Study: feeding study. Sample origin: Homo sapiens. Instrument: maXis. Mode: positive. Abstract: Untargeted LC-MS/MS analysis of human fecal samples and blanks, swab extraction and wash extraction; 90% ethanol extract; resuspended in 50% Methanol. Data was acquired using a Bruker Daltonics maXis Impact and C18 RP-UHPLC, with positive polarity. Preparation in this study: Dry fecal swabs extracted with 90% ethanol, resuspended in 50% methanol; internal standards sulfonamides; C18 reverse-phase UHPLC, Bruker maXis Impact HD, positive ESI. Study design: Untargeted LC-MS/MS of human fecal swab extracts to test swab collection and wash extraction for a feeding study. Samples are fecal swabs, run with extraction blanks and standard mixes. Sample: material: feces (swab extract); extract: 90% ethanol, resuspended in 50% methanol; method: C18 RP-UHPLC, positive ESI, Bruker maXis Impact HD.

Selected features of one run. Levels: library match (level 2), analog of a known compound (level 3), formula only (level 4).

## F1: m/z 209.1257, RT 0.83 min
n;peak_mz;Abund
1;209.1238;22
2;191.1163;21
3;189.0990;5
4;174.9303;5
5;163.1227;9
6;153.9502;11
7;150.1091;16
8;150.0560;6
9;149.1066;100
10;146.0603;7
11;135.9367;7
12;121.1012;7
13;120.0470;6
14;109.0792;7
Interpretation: N-(5-acetamidopentyl)acetamide, CC(=O)NCCCCCNC(C)=O; C9H18N2O2, [M+Na]+. No standard was run. Likely class: Carboxylic acids and derivatives. Another ion of the same compound would help confirm this. (p = 0.92).
Fragment ions: m/z 191.1163 C9H16N2NaO+; m/z 209.1238 C9H18N2NaO2+ (precursor)

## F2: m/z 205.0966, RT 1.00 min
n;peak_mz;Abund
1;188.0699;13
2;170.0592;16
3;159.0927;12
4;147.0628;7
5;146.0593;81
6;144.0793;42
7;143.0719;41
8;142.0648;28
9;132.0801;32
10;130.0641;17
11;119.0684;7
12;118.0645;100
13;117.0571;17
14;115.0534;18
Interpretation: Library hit: Tryptophan; C11H12N2O2; [M+H]+; NC(Cc1c[nH]c2ccccc12)C(=O)O. (Indoles and derivatives).
Fragment ions: m/z 115.0534 C9H7+; m/z 118.0645 C8H8N+ (piece *c1c[nH]c2ccccc12); m/z 130.0641 C9H8N+ indolylmethyl (quinolinium); m/z 132.0801 C9H10N+ (piece *Cc1c[nH]c2ccccc12); m/z 142.0648 C10H8N+; m/z 144.0793 C10H10N+; m/z 146.0593 C9H8NO+; m/z 159.0927 C10H11N2+ tryptophan immonium; m/z 170.0592 C11H8NO+; m/z 188.0699 C11H10NO2+

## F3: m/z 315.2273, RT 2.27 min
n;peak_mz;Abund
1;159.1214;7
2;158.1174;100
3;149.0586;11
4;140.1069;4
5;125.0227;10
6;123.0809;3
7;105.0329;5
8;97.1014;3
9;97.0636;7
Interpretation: Ion formula C16H31N2O4+; adduct and structure open. (p = 0.90).
Fragment ions: m/z 97.0636 C6H9O+; m/z 105.0329 C7H5O+; m/z 125.0227 C6H5O3+; m/z 149.0586 C9H9O2+; m/z 158.1174 C8H16NO2+

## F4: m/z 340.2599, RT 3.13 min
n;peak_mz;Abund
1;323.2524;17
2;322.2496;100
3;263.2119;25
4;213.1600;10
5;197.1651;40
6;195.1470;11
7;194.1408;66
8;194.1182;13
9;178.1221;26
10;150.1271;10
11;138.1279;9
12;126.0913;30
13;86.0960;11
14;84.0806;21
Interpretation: C18H34N3O3+; most likely C18H33N3O3 as [M+H]+. No structure assigned. (p = 0.76).
Fragment ions: m/z 84.0806 C5H10N+; m/z 86.0960 C5H12N+; m/z 126.0913 C7H12NO+; m/z 138.1279 C9H16N+; m/z 150.1271 C10H16N+; m/z 178.1221 C11H16NO+; m/z 194.1182 C11H16NO2+; m/z 197.1651 C11H21N2O+; m/z 213.1600 C11H21N2O2+; m/z 263.2119 C16H27N2O+; m/z 322.2496 C18H32N3O2+

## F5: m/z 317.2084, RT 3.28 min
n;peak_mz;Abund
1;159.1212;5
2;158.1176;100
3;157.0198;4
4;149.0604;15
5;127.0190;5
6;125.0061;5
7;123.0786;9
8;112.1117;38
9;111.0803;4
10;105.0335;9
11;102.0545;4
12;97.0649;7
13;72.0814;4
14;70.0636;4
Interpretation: C15H29N2O5+; most likely C15H28N2O5 as [M+H]+. No structure assigned. Likely class: Carboxylic acids and derivatives. (p = 0.95).
Ranked candidates for C15H28N2O5 [M+H]+: CC(C)CC(NC(=O)C(C)NC(CC(C)C)C(=O)O)C(=O)O (in silico) (0.09); CCC(C)C(NC(=O)C(C)NC(CC(C)C)C(=O)O)C(=O)O (in silico) (0.04); other (0.87)
Fragment ions: m/z 70.0636 C4H8N+; m/z 97.0649 C6H9O+; m/z 102.0545 C4H8NO2+; m/z 105.0335 C7H5O+; m/z 111.0803 C7H11O+; m/z 112.1117 C7H14N+; m/z 149.0604 C9H9O2+; m/z 158.1176 C8H16NO2+

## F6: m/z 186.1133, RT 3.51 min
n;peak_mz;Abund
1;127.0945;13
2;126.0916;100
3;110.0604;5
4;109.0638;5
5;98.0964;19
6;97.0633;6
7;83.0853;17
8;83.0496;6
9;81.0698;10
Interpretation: Ion formula C9H16NO3+; adduct and structure open. (p = 1.00).
Fragment ions: m/z 81.0698 C6H9+; m/z 83.0496 C5H7O+; m/z 83.0853 C6H11+; m/z 97.0633 C6H9O+; m/z 98.0964 C6H12N+; m/z 109.0638 C7H9O+; m/z 110.0604 C6H8NO+; m/z 126.0916 C7H12NO+

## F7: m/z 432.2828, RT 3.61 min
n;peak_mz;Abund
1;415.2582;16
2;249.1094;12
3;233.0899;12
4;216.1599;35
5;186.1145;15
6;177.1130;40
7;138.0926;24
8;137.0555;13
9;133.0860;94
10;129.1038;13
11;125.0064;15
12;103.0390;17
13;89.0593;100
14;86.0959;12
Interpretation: Ion formula C18H42NO10+; adduct and structure open. Another ion of the same compound would help confirm this. (p = 0.96).
Fragment ions: m/z 89.0593 C4H9O2+; m/z 103.0390 C4H7O3+; m/z 125.0064 C2H5O6+; m/z 133.0860 C6H13O3+; m/z 177.1130 C8H17O4+; m/z 186.1145 C9H16NO3+; m/z 216.1599 C11H22NO3+; m/z 415.2582 C18H39O10+

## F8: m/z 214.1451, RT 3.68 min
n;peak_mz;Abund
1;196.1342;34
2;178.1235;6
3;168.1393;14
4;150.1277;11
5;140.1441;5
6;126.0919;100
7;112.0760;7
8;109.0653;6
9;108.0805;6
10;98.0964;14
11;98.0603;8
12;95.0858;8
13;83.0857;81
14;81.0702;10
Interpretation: Ion formula C11H20NO3+; adduct and structure open. (p = 0.99).
Fragment ions: m/z 81.0702 C6H9+; m/z 83.0857 C6H11+; m/z 95.0858 C7H11+; m/z 98.0603 C5H8NO+; m/z 98.0964 C6H12N+; m/z 108.0805 C7H10N+; m/z 109.0653 C7H9O+; m/z 112.0760 C6H10NO+; m/z 126.0919 C7H12NO+; m/z 140.1441 C9H18N+; m/z 150.1277 C10H16N+; m/z 168.1393 C10H18NO+; m/z 178.1235 C11H16NO+; m/z 196.1342 C11H18NO2+

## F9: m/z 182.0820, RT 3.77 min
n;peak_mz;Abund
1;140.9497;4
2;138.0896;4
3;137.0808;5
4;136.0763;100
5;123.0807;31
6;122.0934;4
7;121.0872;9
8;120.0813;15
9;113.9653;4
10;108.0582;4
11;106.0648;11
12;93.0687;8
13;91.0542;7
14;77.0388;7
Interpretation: C9H12NO3+; most likely C9H11NO3 as [M+H]+. No structure assigned. (p = 0.95).
Fragment ions: m/z 77.0388 C6H5+; m/z 91.0542 C7H7+; m/z 93.0687 C7H9+; m/z 106.0648 C7H8N+; m/z 120.0813 C8H10N+; m/z 136.0763 C8H10NO+; m/z 138.0896 C8H12NO+

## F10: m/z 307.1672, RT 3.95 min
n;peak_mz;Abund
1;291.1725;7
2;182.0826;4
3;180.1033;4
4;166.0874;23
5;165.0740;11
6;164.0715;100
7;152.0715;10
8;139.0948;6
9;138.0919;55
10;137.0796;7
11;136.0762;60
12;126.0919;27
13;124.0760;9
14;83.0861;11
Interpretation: Ion formula C16H23N2O4+; adduct and structure open. (p = 0.99).
Fragment ions: m/z 83.0861 C6H11+; m/z 124.0760 C7H10NO+; m/z 126.0919 C7H12NO+; m/z 136.0762 C8H10NO+; m/z 138.0919 C8H12NO+; m/z 152.0715 C8H10NO2+; m/z 164.0715 C9H10NO2+; m/z 166.0874 C9H12NO2+; m/z 180.1033 C10H14NO2+

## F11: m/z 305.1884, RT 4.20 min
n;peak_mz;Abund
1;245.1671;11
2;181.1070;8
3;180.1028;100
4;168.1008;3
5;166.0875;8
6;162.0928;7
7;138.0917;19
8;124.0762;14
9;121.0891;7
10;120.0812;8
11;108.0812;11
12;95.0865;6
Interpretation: Ion formula C17H25N2O3+; adduct and structure open. (p = 0.98).
Fragment ions: m/z 95.0865 C7H11+; m/z 108.0812 C7H10N+; m/z 120.0812 C8H10N+; m/z 124.0762 C7H10NO+; m/z 138.0917 C8H12NO+; m/z 162.0928 C10H12NO+; m/z 166.0875 C9H12NO2+; m/z 180.1028 C10H14NO2+; m/z 245.1671 C15H21N2O+

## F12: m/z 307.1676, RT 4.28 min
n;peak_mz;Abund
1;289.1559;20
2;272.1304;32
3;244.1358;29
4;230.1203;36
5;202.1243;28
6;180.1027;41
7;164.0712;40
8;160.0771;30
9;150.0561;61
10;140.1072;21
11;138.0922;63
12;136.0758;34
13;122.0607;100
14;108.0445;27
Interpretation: Ion formula C16H23N2O4+; adduct and structure open. (p = 0.96).
Fragment ions: m/z 108.0445 C6H6NO+; m/z 122.0607 C7H8NO+; m/z 136.0758 C8H10NO+; m/z 138.0922 C8H12NO+; m/z 140.1072 C8H14NO+; m/z 150.0561 C8H8NO2+; m/z 160.0771 C10H10NO+; m/z 164.0712 C9H10NO2+; m/z 180.1027 C10H14NO2+; m/z 202.1243 C13H16NO+; m/z 244.1358 C15H18NO2+; m/z 272.1304 C16H18NO3+; m/z 289.1559 C16H21N2O3+

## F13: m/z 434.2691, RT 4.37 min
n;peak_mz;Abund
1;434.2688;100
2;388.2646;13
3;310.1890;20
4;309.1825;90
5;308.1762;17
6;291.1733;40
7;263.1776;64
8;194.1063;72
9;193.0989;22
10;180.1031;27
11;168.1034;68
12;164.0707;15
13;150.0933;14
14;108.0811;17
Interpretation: Ion formula C23H36N3O5+; adduct and structure open. (p = 0.94).
Fragment ions: m/z 108.0811 C7H10N+; m/z 164.0707 C9H10NO2+; m/z 168.1034 C9H14NO2+; m/z 180.1031 C10H14NO2+; m/z 434.2688 C23H36N3O5+ (precursor)

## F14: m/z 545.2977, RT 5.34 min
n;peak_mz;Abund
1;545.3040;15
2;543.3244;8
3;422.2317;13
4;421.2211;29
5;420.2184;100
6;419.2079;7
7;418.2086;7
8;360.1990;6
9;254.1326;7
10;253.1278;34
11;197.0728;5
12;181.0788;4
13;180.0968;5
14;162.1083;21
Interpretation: Not annotated.

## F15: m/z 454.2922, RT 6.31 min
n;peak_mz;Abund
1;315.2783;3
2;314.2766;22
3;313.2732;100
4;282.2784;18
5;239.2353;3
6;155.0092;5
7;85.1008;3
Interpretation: Fragments are those of a lysophosphatidylethanolamine. Mass fits LPE 16:0, C21H44NO7P, as [M+H]+.
Fragment ions: m/z 155.0092 C3H8O5P+; m/z 282.2784 C18H36NO+; m/z 313.2732 C19H37O3+

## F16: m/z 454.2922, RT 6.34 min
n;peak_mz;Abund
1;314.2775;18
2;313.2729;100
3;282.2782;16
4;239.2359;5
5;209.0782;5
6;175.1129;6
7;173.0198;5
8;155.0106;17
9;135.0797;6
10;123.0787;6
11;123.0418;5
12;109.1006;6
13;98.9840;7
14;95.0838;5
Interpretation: Lipid: LPE 16:0 (C21H44NO7P, [M+H]+).
Fragment ions: m/z 95.0838 C7H11+; m/z 98.9840 H4O4P+; m/z 109.1006 C8H13+; m/z 135.0797 C9H11O+; m/z 155.0106 C3H8O5P+; m/z 173.0198 C3H10O6P+; m/z 175.1129 C12H15O+; m/z 239.2359 C16H31O+; m/z 282.2782 C18H36NO+; m/z 313.2729 C19H37O3+

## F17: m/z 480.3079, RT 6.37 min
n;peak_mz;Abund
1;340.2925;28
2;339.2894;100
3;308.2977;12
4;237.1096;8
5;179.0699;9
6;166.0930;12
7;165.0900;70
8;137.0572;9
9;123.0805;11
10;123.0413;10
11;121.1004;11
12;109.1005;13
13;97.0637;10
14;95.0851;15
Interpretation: LPE 18:1, C23H46NO7P, [M+H]+; lysophosphatidylethanolamine by its class-specific fragments. Double-bond position and branching are not determined.
Fragment ions: m/z 95.0851 C7H11+; m/z 97.0637 C6H9O+; m/z 109.1005 C8H13+; m/z 165.0900 C10H13O2+; m/z 179.0699 C10H11O3+; m/z 237.1096 C13H17O4+; m/z 308.2977 C20H38NO+; m/z 339.2894 C21H39O3+

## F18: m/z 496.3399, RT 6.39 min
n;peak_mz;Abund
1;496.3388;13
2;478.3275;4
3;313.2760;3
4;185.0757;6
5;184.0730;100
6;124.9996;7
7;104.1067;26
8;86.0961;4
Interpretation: Lipid: LPC 16:0 (C24H50NO7P, [M+H]+).
Fragment ions: m/z 86.0961 C5H12N+; m/z 104.1067 C5H14NO+; m/z 124.9996 C2H6O4P+; m/z 184.0730 C5H15NO4P+; m/z 496.3388 C24H51NO7P+ (precursor)

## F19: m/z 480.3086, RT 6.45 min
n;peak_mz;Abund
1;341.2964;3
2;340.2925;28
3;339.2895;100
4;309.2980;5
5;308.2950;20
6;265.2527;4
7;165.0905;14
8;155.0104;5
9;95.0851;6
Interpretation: lysophosphatidylethanolamine; LPE 18:1; C23H46NO7P; [M+H]+.
Fragment ions: m/z 95.0851 C7H11+; m/z 155.0104 C3H8O5P+; m/z 165.0905 C10H13O2+; m/z 308.2950 C20H38NO+; m/z 339.2895 C21H39O3+

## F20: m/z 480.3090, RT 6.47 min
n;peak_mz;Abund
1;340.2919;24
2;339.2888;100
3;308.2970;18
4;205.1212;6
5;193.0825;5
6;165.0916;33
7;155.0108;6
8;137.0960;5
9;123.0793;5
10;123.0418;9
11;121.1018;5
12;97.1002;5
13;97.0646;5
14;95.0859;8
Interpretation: Lipid: LPE 18:1 (C23H46NO7P, [M+H]+).
Fragment ions: m/z 95.0859 C7H11+; m/z 97.0646 C6H9O+; m/z 97.1002 C7H13+; m/z 137.0960 C9H13O+; m/z 155.0108 C3H8O5P+; m/z 165.0916 C10H13O2+; m/z 205.1212 C13H17O2+; m/z 308.2970 C20H38NO+; m/z 339.2888 C21H39O3+

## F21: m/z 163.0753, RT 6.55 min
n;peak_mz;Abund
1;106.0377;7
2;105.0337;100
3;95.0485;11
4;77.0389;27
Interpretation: Ion formula C10H11O2+; adduct and structure open. (p = 1.00).
Fragment ions: m/z 77.0389 C6H5+; m/z 95.0485 C6H7O+; m/z 105.0337 C7H5O+

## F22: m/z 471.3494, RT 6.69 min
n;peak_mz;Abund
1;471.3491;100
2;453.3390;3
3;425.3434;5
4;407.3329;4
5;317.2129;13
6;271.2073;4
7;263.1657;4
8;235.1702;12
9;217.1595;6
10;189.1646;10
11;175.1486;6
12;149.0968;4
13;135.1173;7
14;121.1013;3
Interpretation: Ion formula C30H47O4+; adduct and structure open. (p = 1.00).
Fragment ions: m/z 135.1173 C10H15+; m/z 149.0968 C10H13O+; m/z 175.1486 C13H19+; m/z 189.1646 C14H21+; m/z 217.1595 C15H21O+; m/z 235.1702 C15H23O2+; m/z 263.1657 C16H23O3+; m/z 271.2073 C19H27O+; m/z 317.2129 C20H29O3+; m/z 407.3329 C29H43O+; m/z 425.3434 C29H45O2+; m/z 453.3390 C30H45O3+; m/z 471.3491 C30H47O4+ (precursor)

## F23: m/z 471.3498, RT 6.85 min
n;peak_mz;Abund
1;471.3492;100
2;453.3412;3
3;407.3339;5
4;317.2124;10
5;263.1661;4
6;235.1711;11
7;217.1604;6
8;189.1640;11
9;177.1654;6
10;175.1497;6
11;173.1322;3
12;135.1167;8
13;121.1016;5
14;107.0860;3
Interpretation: enoxolone, C30H46O4, [M+H]+, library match (level 2). SMILES CC1(C(=O)O)CCC2(C)CCC3(C)C(=CC(=O)C4C5(C)CCC(O)C(C)(C)C5CCC43C)C2C1 Ambiguous: CC1(C(=O)O)CCC2(C)CCC3(C)C(=C2C1)CC(=O)C1C2(C)CCC(O)C(C)(C)C2CCC13C fits too. (Prenol lipids).
Fragment ions: m/z 107.0860 C8H11+; m/z 135.1167 C10H15+; m/z 173.1322 C13H17+; m/z 175.1497 C13H19+; m/z 177.1654 C13H21+; m/z 189.1640 C14H21+; m/z 217.1604 C15H21O+; m/z 235.1711 C15H23O2+; m/z 263.1661 C16H23O3+; m/z 317.2124 C20H29O3+; m/z 407.3339 C29H43O+; m/z 471.3492 C30H47O4+ (precursor)

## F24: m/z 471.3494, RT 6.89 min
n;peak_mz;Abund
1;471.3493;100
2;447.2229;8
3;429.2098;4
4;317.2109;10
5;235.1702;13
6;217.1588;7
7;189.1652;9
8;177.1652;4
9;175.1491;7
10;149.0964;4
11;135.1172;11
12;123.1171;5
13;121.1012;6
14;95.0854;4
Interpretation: Tentative: enoxolone (C30H46O4, [M+H]+), CC1(C(=O)O)CCC2(C)CCC3(C)C(=CC(=O)C4C5(C)CCC(O)C(C)(C)C5CCC43C)C2C1, or a close isomer. The isomer CC1(C(=O)O)CCC2(C)CCC3(C)C(=C2C1)CC(=O)C1C2(C)CCC(O)C(C)(C)C2CCC13C fits about as well. Compound class: Lipids and lipid-like molecules / Prenol lipids.
Fragment ions: m/z 95.0854 C7H11+; m/z 123.1171 C9H15+; m/z 135.1172 C10H15+; m/z 149.0964 C10H13O+; m/z 175.1491 C13H19+; m/z 177.1652 C13H21+; m/z 189.1652 C14H21+; m/z 217.1588 C15H21O+; m/z 235.1702 C15H23O2+; m/z 317.2109 C20H29O3+; m/z 471.3493 C30H47O4+ (precursor)

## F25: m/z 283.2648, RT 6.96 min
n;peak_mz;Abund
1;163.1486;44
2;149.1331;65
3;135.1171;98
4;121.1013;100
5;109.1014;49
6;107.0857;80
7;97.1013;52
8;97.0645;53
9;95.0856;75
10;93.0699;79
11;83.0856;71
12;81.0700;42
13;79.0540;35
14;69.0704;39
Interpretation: Ion formula C18H35O2+; adduct and structure open. Likely class: Fatty Acyls. (p = 1.00).
Fragment ions: m/z 69.0704 C5H9+; m/z 79.0540 C6H7+; m/z 81.0700 C6H9+; m/z 83.0856 C6H11+; m/z 93.0699 C7H9+; m/z 95.0856 C7H11+; m/z 97.0645 C6H9O+; m/z 97.1013 C7H13+; m/z 107.0857 C8H11+; m/z 109.1014 C8H13+; m/z 135.1171 C10H15+; m/z 149.1331 C11H17+

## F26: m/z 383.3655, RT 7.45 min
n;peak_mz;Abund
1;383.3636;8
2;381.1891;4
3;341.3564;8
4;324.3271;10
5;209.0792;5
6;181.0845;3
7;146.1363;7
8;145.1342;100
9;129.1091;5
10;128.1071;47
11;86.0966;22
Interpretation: C23H47N2O2+; most likely C23H46N2O2 as [M+H]+. No structure assigned. (p = 0.96).
Ranked candidates for C23H46N2O2 [M+H]+: CCCCCCCCCCCCCCCC(=O)NCCCCCNC(C)=O (in silico) (0.19); other (0.81)
Fragment ions: m/z 86.0966 C5H12N+; m/z 128.1071 C7H14NO+; m/z 145.1342 C7H17N2O+; m/z 324.3271 C21H42NO+; m/z 341.3564 C21H45N2O+; m/z 383.3636 C23H47N2O2+ (precursor)

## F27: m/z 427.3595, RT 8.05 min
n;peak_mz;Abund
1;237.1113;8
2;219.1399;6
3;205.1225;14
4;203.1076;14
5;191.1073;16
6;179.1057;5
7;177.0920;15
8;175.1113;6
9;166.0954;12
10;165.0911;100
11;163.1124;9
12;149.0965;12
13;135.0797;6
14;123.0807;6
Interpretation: Ion formula C29H47O2+; adduct and structure open. Likely class: Prenol lipids. (p = 0.94).
Ranked candidates for C29H46O2 [M+H]+: CC(C)=CCCC(C)=CCCC(C)CCCC1(C)CCc2c(C)c(O)c(C)c(C)c2O1 (0.29); other (0.71)
Fragment ions: m/z 135.0797 C9H11O+; m/z 149.0965 C10H13O+; m/z 163.1124 C11H15O+; m/z 165.0911 C10H13O2+; m/z 175.1113 C12H15O+; m/z 177.0920 C11H13O2+; m/z 179.1057 C11H15O2+; m/z 191.1073 C12H15O2+; m/z 203.1076 C13H15O2+; m/z 205.1225 C13H17O2+; m/z 219.1399 C14H19O2+

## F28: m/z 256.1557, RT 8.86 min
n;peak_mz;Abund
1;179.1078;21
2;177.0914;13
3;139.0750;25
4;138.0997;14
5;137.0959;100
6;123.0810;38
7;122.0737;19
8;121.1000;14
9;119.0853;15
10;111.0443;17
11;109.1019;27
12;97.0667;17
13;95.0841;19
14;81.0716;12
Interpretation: Ion formula C13H22NO4+; adduct and structure open. (p = 0.97).
Fragment ions: m/z 81.0716 C6H9+; m/z 95.0841 C7H11+; m/z 109.1019 C8H13+; m/z 111.0443 C6H7O2+; m/z 119.0853 C9H11+; m/z 137.0959 C9H13O+; m/z 139.0750 C8H11O2+; m/z 177.0914 C11H13O2+; m/z 179.1078 C11H15O2+

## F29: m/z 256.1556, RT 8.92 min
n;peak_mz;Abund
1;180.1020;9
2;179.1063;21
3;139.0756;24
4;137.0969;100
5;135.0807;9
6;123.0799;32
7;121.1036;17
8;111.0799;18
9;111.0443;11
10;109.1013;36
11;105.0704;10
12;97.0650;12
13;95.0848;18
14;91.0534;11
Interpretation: Ion formula C13H22NO4+; adduct and structure open. (p = 0.97).
Fragment ions: m/z 91.0534 C7H7+; m/z 95.0848 C7H11+; m/z 97.0650 C6H9O+; m/z 105.0704 C8H9+; m/z 109.1013 C8H13+; m/z 111.0443 C6H7O2+; m/z 111.0799 C7H11O+; m/z 135.0807 C9H11O+; m/z 137.0969 C9H13O+; m/z 139.0756 C8H11O2+; m/z 179.1063 C11H15O2+; m/z 180.1020 C10H14NO2+

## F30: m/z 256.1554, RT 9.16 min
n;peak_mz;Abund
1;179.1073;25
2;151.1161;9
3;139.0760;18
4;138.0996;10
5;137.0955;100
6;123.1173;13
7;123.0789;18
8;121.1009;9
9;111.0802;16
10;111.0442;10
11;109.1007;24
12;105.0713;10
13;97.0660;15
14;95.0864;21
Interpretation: Ion formula C13H22NO4+; adduct and structure open. (p = 0.97).
Fragment ions: m/z 95.0864 C7H11+; m/z 97.0660 C6H9O+; m/z 105.0713 C8H9+; m/z 109.1007 C8H13+; m/z 111.0442 C6H7O2+; m/z 111.0802 C7H11O+; m/z 123.1173 C9H15+; m/z 137.0955 C9H13O+; m/z 139.0760 C8H11O2+; m/z 179.1073 C11H15O2+

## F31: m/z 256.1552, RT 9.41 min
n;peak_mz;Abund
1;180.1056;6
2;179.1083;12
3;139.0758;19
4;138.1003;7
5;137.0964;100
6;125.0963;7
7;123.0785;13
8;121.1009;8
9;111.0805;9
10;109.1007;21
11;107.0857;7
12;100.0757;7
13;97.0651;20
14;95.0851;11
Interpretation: Ion formula C13H22NO4+; adduct and structure open. (p = 0.97).
Fragment ions: m/z 95.0851 C7H11+; m/z 97.0651 C6H9O+; m/z 100.0757 C5H10NO+; m/z 107.0857 C8H11+; m/z 109.1007 C8H13+; m/z 111.0805 C7H11O+; m/z 125.0963 C8H13O+; m/z 137.0964 C9H13O+; m/z 139.0758 C8H11O2+; m/z 179.1083 C11H15O2+

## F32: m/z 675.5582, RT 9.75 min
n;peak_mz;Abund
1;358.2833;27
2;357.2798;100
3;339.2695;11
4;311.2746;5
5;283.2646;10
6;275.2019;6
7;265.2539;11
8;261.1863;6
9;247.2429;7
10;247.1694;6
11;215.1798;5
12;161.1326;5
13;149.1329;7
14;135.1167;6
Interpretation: Ion formula C42H75O6+; adduct and structure open. Likely class: Steroids and steroid derivatives. (p = 0.90).
Fragment ions: m/z 135.1167 C10H15+; m/z 149.1329 C11H17+; m/z 161.1326 C12H17+; m/z 215.1798 C16H23+; m/z 247.1694 C16H23O2+; m/z 247.2429 C18H31+; m/z 261.1863 C17H25O2+; m/z 265.2539 C18H33O+; m/z 275.2019 C18H27O2+; m/z 283.2646 C18H35O2+; m/z 311.2746 C23H35+; m/z 339.2695 C24H35O+; m/z 357.2798 C24H37O2+

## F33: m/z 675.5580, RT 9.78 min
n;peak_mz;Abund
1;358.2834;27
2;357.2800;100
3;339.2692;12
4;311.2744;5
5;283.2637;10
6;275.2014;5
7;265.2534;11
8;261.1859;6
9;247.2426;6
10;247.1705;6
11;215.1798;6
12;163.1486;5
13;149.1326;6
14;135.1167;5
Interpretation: Ion formula C42H75O6+; adduct and structure open. Likely class: Steroids and steroid derivatives. (p = 0.90).
Fragment ions: m/z 135.1167 C10H15+; m/z 149.1326 C11H17+; m/z 163.1486 C12H19+; m/z 215.1798 C16H23+; m/z 247.1705 C16H23O2+; m/z 247.2426 C18H31+; m/z 261.1859 C17H25O2+; m/z 265.2534 C18H33O+; m/z 275.2014 C18H27O2+; m/z 283.2637 C18H35O2+; m/z 311.2744 C23H35+; m/z 339.2692 C24H35O+; m/z 357.2800 C24H37O2+
